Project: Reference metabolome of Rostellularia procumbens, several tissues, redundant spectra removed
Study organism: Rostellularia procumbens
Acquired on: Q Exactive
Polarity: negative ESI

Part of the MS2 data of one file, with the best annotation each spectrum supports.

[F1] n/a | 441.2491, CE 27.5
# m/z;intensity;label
113.025;2.4;
101.024;2.4;
85.029;2.3;
71.014;4.4;C3H3O2-
61.988;3.1;
59.014;100.0;C2H3O2-
-> Composition C23H37O8-; not identified further.

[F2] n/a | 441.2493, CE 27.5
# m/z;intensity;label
161.046;2.7;
113.024;2.6;
101.024;3.9;
85.030;3.1;
71.014;6.0;C3H3O2-
59.014;100.0;C2H3O2-
-> Composition C23H37O8-; not identified further.

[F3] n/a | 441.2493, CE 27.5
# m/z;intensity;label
113.025;3.1;
101.024;2.7;
89.024;2.7;
73.029;2.1;
71.014;5.0;C3H3O2-
59.014;100.0;C2H3O2-
-> Composition C23H37O8-; not identified further.

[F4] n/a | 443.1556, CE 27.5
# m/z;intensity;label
443.156;41.8;C20H27O11- (precursor)
402.148;2.9;
401.145;38.7;C18H25O10- loss of C2H2O
311.114;5.5;C15H19O7-
269.103;22.2;C13H17O6-
251.092;2.8;
161.046;15.8;C6H9O5-
159.030;3.4;
113.025;14.0;C5H5O3-
101.024;27.8;C4H5O3-
99.009;8.0;C4H3O3-
89.024;5.9;C3H5O3-
85.029;15.3;C4H5O2-
83.014;5.3;C4H3O2-
73.029;19.6;C3H5O2-
71.014;32.2;C3H3O2-
59.014;100.0;C2H3O2-
55.019;2.6;
-> Likely formula C20H28O11 ([M-H]-, ion C20H27O11-). Likely class: Organooxygen compounds.

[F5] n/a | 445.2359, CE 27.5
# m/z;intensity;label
445.236;20.8;C22H38O7P- (precursor)
278.220;6.8;
277.217;100.0;C18H29O2-
185.022;3.9;
167.011;12.7;C4H8O5P-
110.985;9.7;CH4O4P-
78.959;16.4;O3P-
-> Likely formula C22H39O7P ([M-H]-, ion C22H38O7P-). Likely class: Glycerophospholipids.
Chance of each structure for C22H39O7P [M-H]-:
CCC=CCC=CCC=CCCCCCCCC(=O)OCC(O)COP(=O)(O)OC (in silico), p=0.13
CCC=CCC=CCC=CCCCCCCCC(=O)OC(CO)COP(=O)(O)OC (in silico), p=0.04
something else, p=0.83

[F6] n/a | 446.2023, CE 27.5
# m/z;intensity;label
404.200;4.8;
403.197;51.7;C19H31O9- loss of HNCO
241.144;11.2;C13H21O4-
179.056;8.6;C6H11O6-
161.046;28.5;C6H9O5-
143.035;4.4;C6H7O4-
119.035;10.8;C4H7O4-
113.024;17.3;C5H5O3-
101.061;5.9;C5H9O2-
101.024;30.0;C4H5O3-
99.009;3.7;
89.024;23.5;C3H5O3-
85.030;11.9;C4H5O2-
83.014;4.5;C4H3O2-
73.029;9.6;C3H5O2-
71.014;36.8;C3H3O2-
60.017;3.4;
59.014;100.0;C2H3O2-
-> Composition C20H32NO10-; not identified further.

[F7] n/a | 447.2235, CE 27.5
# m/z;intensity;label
388.206;2.5;
387.202;27.0;C19H31O8- loss of C2H4O2
357.062;8.7;
327.051;20.7;
299.055;4.8;
297.041;2.9;
191.057;2.3;
161.046;12.1;C6H9O5-
119.035;3.4;
113.025;7.6;C5H5O3-
101.024;15.2;C4H5O3-
89.024;8.9;C3H5O3-
85.029;7.0;C4H5O2-
83.014;2.4;
73.029;6.2;C3H5O2-
71.014;13.6;C3H3O2-
61.988;9.6;
59.014;100.0;C2H3O2-
-> Composition C21H35O10-; not identified further. Likely class: Prenol lipids.

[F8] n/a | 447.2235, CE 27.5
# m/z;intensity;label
387.202;18.1;C19H31O8- loss of C2H4O2
179.056;14.6;C6H11O6-
161.045;4.8;C6H9O5-
143.035;3.4;
131.035;2.2;
119.035;17.7;C4H7O4-
113.025;10.4;C5H5O3-
101.024;13.7;C4H5O3-
89.024;45.3;C3H5O3-
85.029;5.0;C4H5O2-
71.014;28.5;C3H3O2-
61.988;6.8;
59.014;100.0;C2H3O2-
-> Composition C21H35O10-; not identified further. Likely class: Prenol lipids.

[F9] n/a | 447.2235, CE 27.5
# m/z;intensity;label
387.202;5.2;
161.046;3.5;
119.035;2.9;
113.025;2.5;
101.025;3.7;
89.024;6.5;C3H5O3-
71.014;5.1;C3H3O2-
61.988;2.1;
59.014;100.0;C2H3O2-
-> Composition C21H35O10-; not identified further. Likely class: Prenol lipids.

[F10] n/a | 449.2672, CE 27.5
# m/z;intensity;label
449.267;17.3;C22H42O7P- (precursor)
282.252;7.2;
281.249;100.0;C18H33O2-
185.022;2.9;
167.011;12.4;C4H8O5P-
110.985;13.0;CH4O4P-
78.959;18.3;O3P-
-> Likely formula C22H43O7P ([M-H]-, ion C22H42O7P-). Likely class: Glycerophospholipids.
Chance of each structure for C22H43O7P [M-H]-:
CCCCCCCCC=CCCCCCCCC(=O)OCC(O)COP(=O)(O)OC, p=0.47
CCCCCCCCC=CCCCCCCCC(=O)OC(CO)COP(=O)(O)OC, p=0.17
(2-methoxy-3-phosphonooxypropyl) (Z)-octadec-9-enoate, CCCCCCCCC=CCCCCCCCC(=O)OCC(COP(=O)(O)O)OC, p=0.04
something else, p=0.32

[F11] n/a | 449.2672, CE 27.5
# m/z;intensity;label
449.267;27.2;C22H42O7P- (precursor)
282.251;7.1;
281.249;100.0;C18H33O2-
185.022;3.2;
167.011;9.4;C4H8O5P-
110.985;8.2;CH4O4P-
78.959;11.2;O3P-
-> Likely formula C22H43O7P ([M-H]-, ion C22H42O7P-). Likely class: Glycerophospholipids.
Chance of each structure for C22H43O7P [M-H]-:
CCCCCCCCC=CCCCCCCCC(=O)OCC(O)COP(=O)(O)OC, p=0.47
CCCCCCCCC=CCCCCCCCC(=O)OC(CO)COP(=O)(O)OC, p=0.17
(2-methoxy-3-phosphonooxypropyl) (Z)-octadec-9-enoate, CCCCCCCCC=CCCCCCCCC(=O)OCC(COP(=O)(O)O)OC, p=0.04
something else, p=0.32

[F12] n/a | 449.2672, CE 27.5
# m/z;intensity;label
449.267;11.1;C22H42O7P- (precursor)
282.252;7.6;
281.249;100.0;C18H33O2-
185.022;4.1;C4H10O6P-
167.011;3.9;
110.985;4.9;CH4O4P-
78.959;5.6;O3P-
-> Likely formula C22H43O7P ([M-H]-, ion C22H42O7P-). Likely class: Glycerophospholipids.
Chance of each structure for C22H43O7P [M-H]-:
CCCCCCCCC=CCCCCCCCC(=O)OCC(O)COP(=O)(O)OC, p=0.47
CCCCCCCCC=CCCCCCCCC(=O)OC(CO)COP(=O)(O)OC, p=0.17
(2-methoxy-3-phosphonooxypropyl) (Z)-octadec-9-enoate, CCCCCCCCC=CCCCCCCCC(=O)OCC(COP(=O)(O)O)OC, p=0.04
something else, p=0.32

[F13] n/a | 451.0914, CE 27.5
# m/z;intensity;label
451.091;38.6;C17H23O12S- (precursor)
371.134;20.2;C17H23O9- loss of SO3
251.092;8.2;C13H15O5-
233.082;17.6;C13H13O4-
223.098;2.8;
210.085;4.2;
209.082;100.0;C11H13O4-
165.092;29.6;C10H13O2-
145.030;2.9;
125.061;3.6;
125.024;4.5;C6H5O3-
81.035;3.5;
59.014;4.1;C2H3O2-
-> Likely formula C17H24O12S ([M-H]-, ion C17H23O12S-). Likely class: Organooxygen compounds.

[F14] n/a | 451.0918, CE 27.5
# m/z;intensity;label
451.091;31.7;C17H23O12S- (precursor)
388.169;4.7;
371.134;6.5;C17H23O9- loss of SO3
210.085;4.4;
209.082;100.0;C11H13O4-
165.092;21.6;C10H13O2-
125.061;3.5;
125.024;4.7;C6H5O3-
123.082;2.0;
81.035;2.5;
71.014;2.2;
61.988;12.4;
59.014;5.5;C2H3O2-
-> Composition C17H23O12S-; not identified further.

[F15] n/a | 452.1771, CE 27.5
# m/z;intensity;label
390.184;2.7;
389.182;36.1;
101.025;2.8;
96.960;2.9;
71.014;2.8;
61.988;100.0;
59.014;14.5;C2H3O2-
-> Formula only (level 4): ion C18H30NO12-; adduct uncertain.

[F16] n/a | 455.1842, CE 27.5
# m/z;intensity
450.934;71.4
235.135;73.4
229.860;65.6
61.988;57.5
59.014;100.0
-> Unknown.

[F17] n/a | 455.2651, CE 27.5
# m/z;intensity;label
455.265;35.9;C24H39O8- (precursor)
293.212;10.4;C18H29O3-
275.202;28.8;C18H27O2-
179.056;8.0;C6H11O6-
161.045;3.6;
149.045;2.5;
143.035;5.0;C6H7O4-
131.035;2.6;
119.035;34.3;C4H7O4-
113.024;20.8;C5H5O3-
101.024;34.2;C4H5O3-
95.014;3.1;
89.024;66.2;C3H5O3-
87.009;2.6;
85.029;9.7;C4H5O2-
83.014;3.4;
71.014;49.3;C3H3O2-
59.014;100.0;C2H3O2-
-> Likely formula C24H40O8 ([M-H]-, ion C24H39O8-).

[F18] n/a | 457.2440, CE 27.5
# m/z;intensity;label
415.231;2.1;
179.056;2.1;
161.046;4.1;C6H9O5-
143.034;2.0;
131.046;2.1;
131.035;2.0;
119.035;7.4;
113.024;14.3;C5H5O3-
101.024;16.6;C4H5O3-
89.024;17.9;C3H5O3-
85.029;3.7;C4H5O2-
83.014;3.7;
73.029;16.1;C3H5O2-
71.014;19.8;C3H3O2-
69.085;2.4;
59.014;100.0;C2H3O2-
-> Level 3: related to the [M+HCOO]- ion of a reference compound, CC1=CC2C(CC1OC1OC(CO)C(O)C(O)C1O)C(C)CC(=O)C2C(C)C, with +CH2 (+14.0157 Da). 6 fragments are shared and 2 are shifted. Ion C23H37O9-, neutral C22H36O7. Reads as one more CH2 (methylated form or homolog). Treat the relationship as a lead only.

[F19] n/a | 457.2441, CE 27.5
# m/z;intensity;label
415.235;3.3;
397.224;3.8;C21H33O7- loss of C2H4O2
161.045;4.4;C6H9O5-
119.035;2.9;
113.024;13.6;C5H5O3-
101.024;9.4;C4H5O3-
89.024;7.5;C3H5O3-
85.029;4.1;C4H5O2-
83.014;2.2;
73.029;9.6;C3H5O2-
71.014;13.1;C3H3O2-
59.014;100.0;C2H3O2-
-> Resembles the [M+HCOO]- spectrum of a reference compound (CC1=CC2C(CC1OC1OC(CO)C(O)C(O)C1O)C(C)CC(=O)C2C(C)C, m/z 443.2287); the precursor differs by +CH2. 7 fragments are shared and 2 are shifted. Formula C22H36O7, [M+HCOO]-. Reads as one more CH2 (methylated form or homolog).

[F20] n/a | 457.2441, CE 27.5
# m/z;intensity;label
397.223;7.3;C21H33O7- loss of C2H4O2
161.046;3.1;C6H9O5-
113.025;2.9;C5H5O3-
101.024;4.1;C4H5O3-
89.024;2.6;C3H5O3-
85.029;2.7;C4H5O2-
71.014;5.8;C3H3O2-
59.014;100.0;C2H3O2-
-> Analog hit: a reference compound | CC1=CC2C(CC1OC1OC(CO)C(O)C(O)C1O)C(C)CC(=O)C2C(C)C | [M+HCOO]- | delta +14.0157 | +CH2. 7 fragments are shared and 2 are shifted. Ion C23H37O9-, neutral C22H36O7. Likely change: one more CH2 (methylated form or homolog).
